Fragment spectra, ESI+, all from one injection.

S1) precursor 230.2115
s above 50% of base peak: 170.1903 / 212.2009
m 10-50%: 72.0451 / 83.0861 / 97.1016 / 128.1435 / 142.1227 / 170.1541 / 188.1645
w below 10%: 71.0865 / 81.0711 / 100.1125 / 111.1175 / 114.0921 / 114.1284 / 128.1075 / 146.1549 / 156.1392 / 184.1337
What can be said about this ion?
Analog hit: N-(10-hydroxy-10-methylundecyl)acetamide | CC(=O)NCCCCCCCCCC(C)(C)O | [M+H]+ | delta -14.0157 | -CH2. Ion C13H28NO2+, neutral C13H27NO2. Reads as one CH2 fewer (demethylated form or lower homolog). The link is tentative. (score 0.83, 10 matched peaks). Eluted at 9.9 min.
Annotated peaks: m/z 71.0865 C5H11+; m/z 72.0451 C3H6NO+; m/z 83.0861 C6H11+; m/z 97.1016 C7H13+; m/z 111.1175 C8H15+; m/z 114.0921 C6H12NO+; m/z 128.1075 C7H14NO+; m/z 142.1227 C8H16NO+ (C5H12O lost); m/z 156.1392 C9H18NO+ (C4H10O lost); m/z 170.1541 C10H20NO+ (C3H8O lost); m/z 170.1903 C11H24N+ (C2H4O2 lost); m/z 212.2009 C13H26NO+ (H2O lost)

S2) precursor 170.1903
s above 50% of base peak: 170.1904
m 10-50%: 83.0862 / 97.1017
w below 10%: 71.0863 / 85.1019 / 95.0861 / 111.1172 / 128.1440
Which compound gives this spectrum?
Composition C11H24N+; not identified further. Eluted at 9.8 min.
Annotated peaks: m/z 71.0863 C5H11+ (C6H13N lost); m/z 83.0862 C6H11+ (C5H13N lost); m/z 85.1019 C6H13+ (C5H11N lost); m/z 97.1017 C7H13+ (C4H11N lost); m/z 111.1172 C8H15+ (C3H9N lost); m/z 128.1440 C8H18N+ (C3H6 lost); m/z 170.1904 C11H24N+ (precursor)

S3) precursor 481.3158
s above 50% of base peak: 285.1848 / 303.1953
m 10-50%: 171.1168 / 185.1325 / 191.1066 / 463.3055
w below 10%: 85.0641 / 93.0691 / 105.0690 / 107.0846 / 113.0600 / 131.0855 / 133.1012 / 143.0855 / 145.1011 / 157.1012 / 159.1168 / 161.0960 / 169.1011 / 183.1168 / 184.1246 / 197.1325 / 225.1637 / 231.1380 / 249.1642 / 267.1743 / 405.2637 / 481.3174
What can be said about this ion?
Composition C27H45O7+; not identified further. Likely class: Steroids and steroid derivatives. Eluted at 9.5 min.
Annotated peaks: m/z 85.0641 C5H9O+; m/z 113.0600 C6H9O2+; m/z 133.1012 C10H13+; m/z 143.0855 C11H11+; m/z 145.1011 C11H13+; m/z 157.1012 C12H13+; m/z 161.0960 C11H13O+; m/z 169.1011 C13H13+; m/z 171.1168 C13H15+; m/z 183.1168 C14H15+; m/z 185.1325 C14H17+; m/z 191.1066 C12H15O2+; m/z 197.1325 C15H17+; m/z 225.1637 C17H21+; m/z 231.1380 C15H19O2+; m/z 249.1642 C19H21+; m/z 303.1953 C19H27O3+; m/z 463.3055 C27H43O6+ (H2O lost); m/z 481.3174 C27H45O7+ (precursor)

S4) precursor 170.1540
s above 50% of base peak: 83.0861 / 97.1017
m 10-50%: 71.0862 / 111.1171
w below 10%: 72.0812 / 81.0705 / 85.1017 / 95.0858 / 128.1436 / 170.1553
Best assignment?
Composition C10H20NO+; not identified further. Possibly an in-source product of S1. Eluted at 9.9 min.
Annotated peaks: m/z 71.0862 C5H11+ (C5H9NO lost); m/z 83.0861 C6H11+ (C4H9NO lost); m/z 85.1017 C6H13+ (C4H7NO lost); m/z 97.1017 C7H13+ (C3H7NO lost); m/z 111.1171 C8H15+ (C2H5NO lost); m/z 128.1436 C8H18N+ (C2H2O lost); m/z 170.1553 C10H20NO+ (precursor)

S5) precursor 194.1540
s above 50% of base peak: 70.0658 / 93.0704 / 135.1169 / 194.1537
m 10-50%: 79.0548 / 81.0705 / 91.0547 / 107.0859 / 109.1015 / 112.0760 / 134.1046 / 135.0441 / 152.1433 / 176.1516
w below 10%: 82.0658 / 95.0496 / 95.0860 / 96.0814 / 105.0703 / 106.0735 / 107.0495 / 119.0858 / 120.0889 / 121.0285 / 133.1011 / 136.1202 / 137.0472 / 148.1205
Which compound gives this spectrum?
Composition C12H20NO+; not identified further. Eluted at 9.5 min.
Annotated peaks: m/z 70.0658 C4H8N+; m/z 79.0548 C6H7+; m/z 81.0705 C6H9+; m/z 91.0547 C7H7+; m/z 93.0704 C7H9+; m/z 95.0496 C6H7O+ (C6H13N lost); m/z 105.0703 C8H9+ (C4H11NO lost); m/z 107.0495 C7H7O+ (C5H13N lost); m/z 107.0859 C8H11+ (C4H9NO lost); m/z 109.1015 C8H13+ (C4H7NO lost); m/z 112.0760 C6H10NO+ (C6H10 lost); m/z 135.1169 C10H15+ (C2H5NO lost); m/z 152.1433 C10H18N+ (C2H2O lost); m/z 194.1537 C12H20NO+ (precursor)

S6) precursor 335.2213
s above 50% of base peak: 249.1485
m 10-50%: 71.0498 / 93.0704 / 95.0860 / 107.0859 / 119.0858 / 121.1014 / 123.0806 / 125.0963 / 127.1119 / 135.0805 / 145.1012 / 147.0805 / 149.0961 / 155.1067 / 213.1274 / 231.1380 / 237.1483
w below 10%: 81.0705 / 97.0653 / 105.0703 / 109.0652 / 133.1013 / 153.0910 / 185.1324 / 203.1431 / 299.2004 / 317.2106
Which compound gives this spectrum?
Composition C20H31O4+; not identified further. Eluted at 9.8 min.
Annotated peaks: m/z 71.0498 C4H7O+; m/z 81.0705 C6H9+; m/z 93.0704 C7H9+; m/z 95.0860 C7H11+; m/z 97.0653 C6H9O+; m/z 105.0703 C8H9+; m/z 107.0859 C8H11+; m/z 109.0652 C7H9O+; m/z 119.0858 C9H11+; m/z 121.1014 C9H13+; m/z 123.0806 C8H11O+; m/z 125.0963 C8H13O+; m/z 127.1119 C8H15O+; m/z 133.1013 C10H13+; m/z 135.0805 C9H11O+; m/z 145.1012 C11H13+; m/z 147.0805 C10H11O+; m/z 149.0961 C10H13O+; m/z 153.0910 C9H13O2+; m/z 155.1067 C9H15O2+; m/z 185.1324 C14H17+; m/z 203.1431 C14H19O+; m/z 231.1380 C15H19O2+; m/z 237.1483 C14H21O3+ (C6H10O lost); m/z 249.1485 C15H21O3+ (C5H10O lost); m/z 299.2004 C20H27O2+ (2 H2O lost)

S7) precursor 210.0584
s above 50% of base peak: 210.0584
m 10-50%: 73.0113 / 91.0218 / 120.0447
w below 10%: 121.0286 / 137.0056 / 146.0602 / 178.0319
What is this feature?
Putatively Aerugine (C10H11NO2S, [M+H]+): OCC1CSC(c2ccccc2O)=N1. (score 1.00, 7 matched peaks). Eluted at 9.8 min.
Annotated peaks: m/z 73.0113 C3H5S+; m/z 91.0218 C3H7OS+; m/z 120.0447 C7H6NO+ (C3H6OS lost); m/z 121.0286 C7H5O2+ (C3H7NS lost); m/z 137.0056 C7H5OS+ (C3H7NO lost); m/z 146.0602 C9H8NO+ (CH4OS lost); m/z 178.0319 C9H8NOS+ (CH4O lost); m/z 210.0584 C10H12NO2S+ (precursor)

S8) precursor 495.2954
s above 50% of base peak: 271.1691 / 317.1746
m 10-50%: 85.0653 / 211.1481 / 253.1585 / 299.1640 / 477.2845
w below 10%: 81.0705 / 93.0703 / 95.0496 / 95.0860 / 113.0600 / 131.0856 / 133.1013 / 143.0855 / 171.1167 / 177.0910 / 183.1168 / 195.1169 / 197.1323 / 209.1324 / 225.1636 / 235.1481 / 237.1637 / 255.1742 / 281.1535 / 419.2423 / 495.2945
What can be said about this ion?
Composition C27H43O8+; not identified further. Eluted at 9.8 min.
Annotated peaks: m/z 85.0653 C5H9O+; m/z 113.0600 C6H9O2+; m/z 143.0855 C11H11+; m/z 177.0910 C11H13O2+; m/z 195.1169 C15H15+; m/z 197.1323 C15H17+; m/z 209.1324 C16H17+; m/z 211.1481 C16H19+; m/z 235.1481 C18H19+; m/z 253.1585 C18H21O+; m/z 271.1691 C18H23O2+; m/z 317.1746 C19H25O4+; m/z 477.2845 C27H41O7+ (H2O lost); m/z 495.2945 C27H43O8+ (precursor)

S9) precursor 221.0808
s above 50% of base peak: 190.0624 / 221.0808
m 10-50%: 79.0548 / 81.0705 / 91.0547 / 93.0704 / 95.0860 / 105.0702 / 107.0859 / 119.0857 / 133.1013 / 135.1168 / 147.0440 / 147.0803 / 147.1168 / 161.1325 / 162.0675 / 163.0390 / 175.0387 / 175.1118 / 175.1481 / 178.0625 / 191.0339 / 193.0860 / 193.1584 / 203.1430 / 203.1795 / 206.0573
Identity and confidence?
Composition C12H13O4+; not identified further. Eluted at 9.7 min.
Annotated peaks: m/z 79.0548 C6H7+; m/z 81.0705 C6H9+; m/z 91.0547 C7H7+; m/z 93.0704 C7H9+; m/z 105.0702 C8H9+; m/z 107.0859 C8H11+; m/z 119.0857 C9H11+; m/z 133.1013 C10H13+ (C2O4 lost); m/z 147.0440 C9H7O2+ (C3H6O2 lost); m/z 147.0803 C10H11O+ (C2H2O3 lost); m/z 162.0675 C10H10O2+•; m/z 163.0390 C9H7O3+ (C3H6O lost); m/z 175.0387 C10H7O3+ (C2H6O lost); m/z 178.0625 C10H10O3+•; m/z 190.0624 C11H10O3+•; m/z 191.0339 C10H7O4+ (C2H6 lost); m/z 193.0860 C11H13O3+ (CO lost); m/z 206.0573 C11H10O4+•; m/z 221.0808 C12H13O4+ (precursor)

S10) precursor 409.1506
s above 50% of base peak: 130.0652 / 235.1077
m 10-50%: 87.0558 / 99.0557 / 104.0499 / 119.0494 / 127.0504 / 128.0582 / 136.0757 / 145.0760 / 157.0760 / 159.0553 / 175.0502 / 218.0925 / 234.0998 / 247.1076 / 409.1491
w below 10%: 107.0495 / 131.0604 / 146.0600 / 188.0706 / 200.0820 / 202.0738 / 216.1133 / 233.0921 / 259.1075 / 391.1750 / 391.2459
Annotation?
Likely formula C21H20N4O5 ([M+H]+, ion C21H21N4O5+). Eluted at 9.6 min.
Chance of each structure for C21H20N4O5 [M+H]+: CN1C(=O)C(Cc2cccc(O)c2)NC(=O)C1Cc1c[nH]c2cccc([N+](=O)[O-])c12 (in silico), p=0.09; CN1C(=O)C(Cc2ccc(O)cc2)NC(=O)C1Cc1c[nH]c2cccc([N+](=O)[O-])c12 (in silico), p=0.08; other, p=0.83
Annotated peaks: m/z 87.0558 C3H7N2O+; m/z 99.0557 C4H7N2O+; m/z 104.0499 C7H6N+; m/z 107.0495 C7H7O+; m/z 119.0494 C8H7O+; m/z 127.0504 C5H7N2O2+; m/z 130.0652 C9H8N+; m/z 131.0604 C8H7N2+; m/z 136.0757 C8H10NO+; m/z 145.0760 C9H9N2+; m/z 146.0600 C9H8NO+; m/z 157.0760 C10H9N2+; m/z 159.0553 C9H7N2O+; m/z 175.0502 C9H7N2O2+; m/z 188.0706 C11H10NO2+; m/z 200.0820 C11H10N3O+; m/z 216.1133 C12H14N3O+; m/z 218.0925 C11H12N3O2+; m/z 233.0921 C12H13N2O3+; m/z 234.0998 C12H14N2O3+•; m/z 235.1077 C12H15N2O3+; m/z 247.1076 C13H15N2O3+; m/z 259.1075 C14H15N2O3+; m/z 409.1491 C21H21N4O5+ (precursor)

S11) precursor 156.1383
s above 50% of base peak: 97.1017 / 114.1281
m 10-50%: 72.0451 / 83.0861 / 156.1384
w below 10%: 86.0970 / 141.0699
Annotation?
Likely formula C9H17NO ([M+H]+, ion C9H18NO+). Eluted at 9.8 min.
Chance of each structure for C9H17NO [M+H]+: CCC=CCCCNC(C)=O (in silico), p=0.17; other, p=0.83
Annotated peaks: m/z 72.0451 C3H6NO+ (C6H12 lost); m/z 83.0861 C6H11+ (C3H7NO lost); m/z 97.1017 C7H13+ (C2H5NO lost); m/z 114.1281 C7H16N+ (C2H2O lost); m/z 156.1384 C9H18NO+ (precursor)

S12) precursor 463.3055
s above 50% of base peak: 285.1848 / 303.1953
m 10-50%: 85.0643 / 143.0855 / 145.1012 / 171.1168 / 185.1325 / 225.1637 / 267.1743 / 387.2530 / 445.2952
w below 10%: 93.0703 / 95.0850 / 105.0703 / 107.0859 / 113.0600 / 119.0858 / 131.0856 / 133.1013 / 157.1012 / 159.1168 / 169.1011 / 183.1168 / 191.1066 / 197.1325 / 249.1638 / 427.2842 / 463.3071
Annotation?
Composition C27H43O6+; not identified further. Eluted at 9.8 min.
Annotated peaks: m/z 85.0643 C5H9O+; m/z 93.0703 C7H9+; m/z 95.0850 C7H11+; m/z 105.0703 C8H9+; m/z 107.0859 C8H11+; m/z 113.0600 C6H9O2+; m/z 119.0858 C9H11+; m/z 131.0856 C10H11+; m/z 133.1013 C10H13+; m/z 143.0855 C11H11+; m/z 145.1012 C11H13+; m/z 157.1012 C12H13+; m/z 159.1168 C12H15+; m/z 169.1011 C13H13+; m/z 171.1168 C13H15+; m/z 183.1168 C14H15+; m/z 185.1325 C14H17+; m/z 191.1066 C12H15O2+; m/z 197.1325 C15H17+; m/z 225.1637 C17H21+; m/z 249.1638 C19H21+; m/z 285.1848 C19H25O2+; m/z 303.1953 C19H27O3+; m/z 387.2530 C24H35O4+ (C3H8O2 lost); m/z 427.2842 C27H39O4+ (2 H2O lost); m/z 445.2952 C27H41O5+ (H2O lost); m/z 463.3071 C27H43O6+ (precursor)

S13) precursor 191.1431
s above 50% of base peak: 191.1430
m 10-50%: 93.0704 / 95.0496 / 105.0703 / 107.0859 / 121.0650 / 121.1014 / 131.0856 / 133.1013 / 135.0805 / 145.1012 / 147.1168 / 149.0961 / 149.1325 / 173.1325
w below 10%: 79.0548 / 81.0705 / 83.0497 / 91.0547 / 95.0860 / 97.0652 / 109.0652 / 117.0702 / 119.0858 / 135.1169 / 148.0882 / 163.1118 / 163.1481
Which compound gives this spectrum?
Composition C13H19O+; not identified further. Eluted at 9.8 min.
Annotated peaks: m/z 79.0548 C6H7+; m/z 81.0705 C6H9+; m/z 83.0497 C5H7O+; m/z 91.0547 C7H7+; m/z 93.0704 C7H9+ (C6H10O lost); m/z 95.0496 C6H7O+ (C7H12 lost); m/z 95.0860 C7H11+ (C6H8O lost); m/z 97.0652 C6H9O+ (C7H10 lost); m/z 105.0703 C8H9+ (C5H10O lost); m/z 107.0859 C8H11+ (C5H8O lost); m/z 109.0652 C7H9O+ (C6H10 lost); m/z 117.0702 C9H9+ (C4H10O lost); m/z 119.0858 C9H11+ (C4H8O lost); m/z 121.0650 C8H9O+ (C5H10 lost); m/z 121.1014 C9H13+ (C4H6O lost); m/z 131.0856 C10H11+ (C3H8O lost); m/z 133.1013 C10H13+ (C3H6O lost); m/z 135.0805 C9H11O+ (C4H8 lost); m/z 135.1169 C10H15+ (C3H4O lost); m/z 145.1012 C11H13+ (C2H6O lost); m/z 147.1168 C11H15+ (C2H4O lost); m/z 148.0882 C10H12O+•; m/z 149.0961 C10H13O+ (C3H6 lost); m/z 149.1325 C11H17+ (C2H2O lost); m/z 163.1118 C11H15O+ (C2H4 lost); m/z 163.1481 C12H19+ (CO lost); m/z 173.1325 C13H17+ (H2O lost); m/z 191.1430 C13H19O+ (precursor)

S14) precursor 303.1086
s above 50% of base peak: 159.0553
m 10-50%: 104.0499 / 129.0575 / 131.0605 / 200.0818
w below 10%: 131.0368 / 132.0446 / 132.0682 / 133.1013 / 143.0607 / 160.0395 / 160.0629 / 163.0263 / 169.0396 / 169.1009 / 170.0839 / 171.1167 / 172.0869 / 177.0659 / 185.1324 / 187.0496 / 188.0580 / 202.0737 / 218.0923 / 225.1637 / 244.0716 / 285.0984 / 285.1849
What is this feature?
Likely formula C14H14N4O4 ([M+H]+, ion C14H15N4O4+). Eluted at 9.8 min.
Annotated peaks: m/z 104.0499 C7H6N+; m/z 129.0575 C9H7N+•; m/z 131.0605 C8H7N2+; m/z 159.0553 C9H7N2O+; m/z 160.0395 C9H6NO2+; m/z 172.0869 C10H10N3+; m/z 177.0659 C9H9N2O2+; m/z 187.0496 C10H7N2O2+; m/z 200.0818 C11H10N3O+; m/z 218.0923 C11H12N3O2+ (C3H3NO2 lost)

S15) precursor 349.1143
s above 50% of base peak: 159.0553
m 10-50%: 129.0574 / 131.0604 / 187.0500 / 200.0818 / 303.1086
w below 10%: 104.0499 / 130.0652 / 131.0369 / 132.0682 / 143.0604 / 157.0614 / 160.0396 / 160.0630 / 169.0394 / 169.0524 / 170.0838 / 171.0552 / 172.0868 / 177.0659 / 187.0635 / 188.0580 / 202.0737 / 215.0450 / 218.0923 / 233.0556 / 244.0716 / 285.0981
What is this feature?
Likely formula C15H16N4O6 ([M+H]+, ion C15H17N4O6+). Eluted at 9.7 min.
Annotated peaks: m/z 104.0499 C7H6N+; m/z 129.0574 C9H7N+•; m/z 130.0652 C9H8N+; m/z 131.0604 C8H7N2+; m/z 143.0604 C9H7N2+; m/z 159.0553 C9H7N2O+; m/z 171.0552 C10H7N2O+; m/z 172.0868 C10H10N3+; m/z 177.0659 C9H9N2O2+; m/z 187.0500 C10H7N2O2+; m/z 200.0818 C11H10N3O+; m/z 218.0923 C11H12N3O2+; m/z 233.0556 C11H9N2O4+; m/z 303.1086 C14H15N4O4+ (CH2O2 lost)

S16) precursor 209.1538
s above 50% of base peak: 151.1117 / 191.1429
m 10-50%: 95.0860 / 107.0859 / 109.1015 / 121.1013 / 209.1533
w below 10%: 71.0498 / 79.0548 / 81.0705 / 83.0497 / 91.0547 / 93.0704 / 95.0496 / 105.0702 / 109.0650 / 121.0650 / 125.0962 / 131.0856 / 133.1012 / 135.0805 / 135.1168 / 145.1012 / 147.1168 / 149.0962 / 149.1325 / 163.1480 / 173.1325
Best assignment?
Composition C13H21O2+; not identified further. Eluted at 9.8 min.
Annotated peaks: m/z 71.0498 C4H7O+; m/z 79.0548 C6H7+; m/z 81.0705 C6H9+; m/z 83.0497 C5H7O+; m/z 93.0704 C7H9+; m/z 95.0496 C6H7O+; m/z 95.0860 C7H11+; m/z 105.0702 C8H9+; m/z 107.0859 C8H11+; m/z 109.0650 C7H9O+; m/z 109.1015 C8H13+; m/z 121.0650 C8H9O+ (C5H12O lost); m/z 121.1013 C9H13+ (C4H8O2 lost); m/z 125.0962 C8H13O+ (C5H8O lost); m/z 131.0856 C10H11+ (C3H10O2 lost); m/z 133.1012 C10H13+ (C3H8O2 lost); m/z 135.0805 C9H11O+ (C4H10O lost); m/z 147.1168 C11H15+ (C2H6O2 lost); m/z 149.0962 C10H13O+ (C3H8O lost); m/z 149.1325 C11H17+ (C2H4O2 lost); m/z 151.1117 C10H15O+ (C3H6O lost); m/z 163.1480 C12H19+ (CH2O2 lost); m/z 173.1325 C13H17+ (2 H2O lost); m/z 191.1429 C13H19O+ (H2O lost); m/z 209.1533 C13H21O2+ (precursor)

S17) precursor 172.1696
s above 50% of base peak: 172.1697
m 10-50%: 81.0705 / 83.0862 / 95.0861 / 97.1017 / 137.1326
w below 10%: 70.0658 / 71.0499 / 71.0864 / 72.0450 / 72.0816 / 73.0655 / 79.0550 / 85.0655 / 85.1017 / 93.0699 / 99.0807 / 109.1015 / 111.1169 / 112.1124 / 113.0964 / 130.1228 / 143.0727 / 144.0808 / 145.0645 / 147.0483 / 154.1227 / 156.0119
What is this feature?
Composition C10H22NO+; not identified further. Eluted at 9.6 min.
Annotated peaks: m/z 71.0499 C4H7O+; m/z 73.0655 C4H9O+ (C6H13N lost); m/z 81.0705 C6H9+ (C4H13NO lost); m/z 83.0862 C6H11+ (C4H11NO lost); m/z 85.0655 C5H9O+ (C5H13N lost); m/z 95.0861 C7H11+ (C3H11NO lost); m/z 97.1017 C7H13+ (C3H9NO lost); m/z 112.1124 C7H14N+ (C3H8O lost); m/z 113.0964 C7H13O+ (C3H9N lost); m/z 130.1228 C7H16NO+ (C3H6 lost); m/z 137.1326 C10H17+ (H2O + NH3 lost); m/z 172.1697 C10H22NO+ (precursor)

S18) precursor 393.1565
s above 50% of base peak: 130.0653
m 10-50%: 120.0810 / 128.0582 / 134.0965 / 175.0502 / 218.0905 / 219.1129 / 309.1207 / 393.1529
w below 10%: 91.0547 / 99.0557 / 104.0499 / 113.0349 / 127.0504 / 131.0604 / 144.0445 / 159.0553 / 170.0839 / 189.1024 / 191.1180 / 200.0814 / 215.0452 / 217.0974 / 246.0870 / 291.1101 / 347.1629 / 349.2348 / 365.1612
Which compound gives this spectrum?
Likely formula C21H20N4O4 ([M+H]+, ion C21H21N4O4+). Likely class: Carboxylic acids and derivatives. Eluted at 9.9 min.
Annotated peaks: m/z 91.0547 C7H7+; m/z 104.0499 C7H6N+; m/z 120.0810 C8H10N+; m/z 127.0504 C5H7N2O2+; m/z 130.0653 C9H8N+; m/z 134.0965 C9H12N+; m/z 159.0553 C9H7N2O+; m/z 175.0502 C9H7N2O2+; m/z 189.1024 C11H13N2O+; m/z 219.1129 C12H15N2O2+; m/z 291.1101 C13H15N4O4+; m/z 393.1529 C21H21N4O4+ (precursor)

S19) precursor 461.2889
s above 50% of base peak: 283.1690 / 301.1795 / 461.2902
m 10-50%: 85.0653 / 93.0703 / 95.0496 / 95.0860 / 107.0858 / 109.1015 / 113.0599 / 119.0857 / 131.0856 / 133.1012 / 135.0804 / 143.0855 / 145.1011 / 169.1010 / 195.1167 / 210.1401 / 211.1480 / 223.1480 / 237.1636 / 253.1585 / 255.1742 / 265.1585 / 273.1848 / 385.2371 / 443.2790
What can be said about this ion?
Composition C27H41O6+; not identified further. Eluted at 9.8 min.
Annotated peaks: m/z 85.0653 C5H9O+; m/z 93.0703 C7H9+; m/z 95.0496 C6H7O+; m/z 95.0860 C7H11+; m/z 107.0858 C8H11+; m/z 109.1015 C8H13+; m/z 113.0599 C6H9O2+; m/z 119.0857 C9H11+; m/z 131.0856 C10H11+; m/z 133.1012 C10H13+; m/z 135.0804 C9H11O+; m/z 143.0855 C11H11+; m/z 145.1011 C11H13+; m/z 169.1010 C13H13+; m/z 195.1167 C15H15+; m/z 210.1401 C16H18+•; m/z 211.1480 C16H19+; m/z 223.1480 C17H19+; m/z 237.1636 C18H21+; m/z 253.1585 C18H21O+; m/z 255.1742 C18H23O+; m/z 273.1848 C18H25O2+; m/z 283.1690 C19H23O2+; m/z 301.1795 C19H25O3+; m/z 385.2371 C24H33O4+ (C3H8O2 lost); m/z 443.2790 C27H39O5+ (H2O lost); m/z 461.2902 C27H41O6+ (precursor)

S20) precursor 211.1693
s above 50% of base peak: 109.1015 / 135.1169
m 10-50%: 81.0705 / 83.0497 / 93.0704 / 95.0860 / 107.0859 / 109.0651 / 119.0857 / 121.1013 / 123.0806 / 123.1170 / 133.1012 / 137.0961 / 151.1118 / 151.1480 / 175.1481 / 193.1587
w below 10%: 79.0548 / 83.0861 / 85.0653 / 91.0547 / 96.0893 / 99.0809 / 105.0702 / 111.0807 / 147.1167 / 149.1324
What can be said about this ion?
Composition C13H23O2+; not identified further. Eluted at 9.6 min.
Annotated peaks: m/z 79.0548 C6H7+; m/z 81.0705 C6H9+; m/z 83.0497 C5H7O+; m/z 83.0861 C6H11+; m/z 91.0547 C7H7+; m/z 93.0704 C7H9+; m/z 95.0860 C7H11+; m/z 99.0809 C6H11O+; m/z 105.0702 C8H9+; m/z 107.0859 C8H11+; m/z 109.0651 C7H9O+; m/z 109.1015 C8H13+; m/z 111.0807 C7H11O+; m/z 121.1013 C9H13+ (C4H10O2 lost); m/z 123.0806 C8H11O+ (C5H12O lost); m/z 123.1170 C9H15+ (C4H8O2 lost); m/z 133.1012 C10H13+ (C3H10O2 lost); m/z 135.1169 C10H15+ (C3H8O2 lost); m/z 137.0961 C9H13O+ (C4H10O lost); m/z 147.1167 C11H15+ (C2H8O2 lost); m/z 149.1324 C11H17+ (C2H6O2 lost); m/z 151.1118 C10H15O+ (C3H8O lost); m/z 151.1480 C11H19+ (C2H4O2 lost); m/z 175.1481 C13H19+ (2 H2O lost); m/z 193.1587 C13H21O+ (H2O lost)

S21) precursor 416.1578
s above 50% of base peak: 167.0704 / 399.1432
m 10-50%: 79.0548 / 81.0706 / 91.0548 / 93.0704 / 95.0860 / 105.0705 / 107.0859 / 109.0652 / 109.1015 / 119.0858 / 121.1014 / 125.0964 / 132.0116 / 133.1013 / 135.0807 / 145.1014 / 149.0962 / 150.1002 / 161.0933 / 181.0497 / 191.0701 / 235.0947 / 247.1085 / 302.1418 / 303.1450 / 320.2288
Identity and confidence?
Likely formula C22H23N3O4 ([M+Na]+, ion C22H23N3NaO4+). Another ion of the same compound would help confirm this. Eluted at 9.6 min.
Annotated peaks: m/z 79.0548 C6H7+; m/z 81.0706 C6H9+; m/z 91.0548 C7H7+; m/z 93.0704 C7H9+; m/z 95.0860 C7H11+; m/z 105.0705 C8H9+; m/z 107.0859 C8H11+; m/z 109.0652 C7H9O+; m/z 109.1015 C8H13+; m/z 119.0858 C9H11+; m/z 121.1014 C9H13+; m/z 125.0964 C8H13O+; m/z 133.1013 C10H13+; m/z 135.0807 C9H11O+; m/z 145.1014 C11H13+; m/z 149.0962 C10H13O+; m/z 150.1002 C6H13N3Na+; m/z 167.0704 C9H11O3+; m/z 181.0497 C9H9O4+; m/z 191.0701 C11H11O3+; m/z 235.0947 C11H16NaO4+; m/z 247.1085 C13H15N2O3+; m/z 302.1418 C20H18N2O+•

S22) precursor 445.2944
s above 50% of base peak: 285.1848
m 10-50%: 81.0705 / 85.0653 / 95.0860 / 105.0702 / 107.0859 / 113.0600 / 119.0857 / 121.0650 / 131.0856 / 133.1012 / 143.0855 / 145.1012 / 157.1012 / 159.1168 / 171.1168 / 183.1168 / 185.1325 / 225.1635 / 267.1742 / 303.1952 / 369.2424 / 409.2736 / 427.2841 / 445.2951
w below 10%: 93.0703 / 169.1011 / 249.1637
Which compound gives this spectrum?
Composition C27H41O5+; not identified further. Likely class: Steroids and steroid derivatives. Eluted at 9.8 min.
Annotated peaks: m/z 81.0705 C6H9+; m/z 85.0653 C5H9O+; m/z 93.0703 C7H9+; m/z 95.0860 C7H11+; m/z 105.0702 C8H9+; m/z 107.0859 C8H11+; m/z 113.0600 C6H9O2+; m/z 119.0857 C9H11+; m/z 121.0650 C8H9O+; m/z 131.0856 C10H11+; m/z 133.1012 C10H13+; m/z 143.0855 C11H11+; m/z 145.1012 C11H13+; m/z 157.1012 C12H13+; m/z 159.1168 C12H15+; m/z 169.1011 C13H13+; m/z 171.1168 C13H15+; m/z 183.1168 C14H15+; m/z 185.1325 C14H17+; m/z 225.1635 C17H21+; m/z 267.1742 C19H23O+; m/z 285.1848 C19H25O2+; m/z 303.1952 C19H27O3+; m/z 369.2424 C24H33O3+ (C3H8O2 lost); m/z 409.2736 C27H37O3+ (2 H2O lost); m/z 427.2841 C27H39O4+ (H2O lost); m/z 445.2951 C27H41O5+ (precursor)

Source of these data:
Sample origin: Streptomyces scabies
Mass spectrometer: Q Exactive
Medium: OBA
Extract: methanol
Genotype: wild type
Title: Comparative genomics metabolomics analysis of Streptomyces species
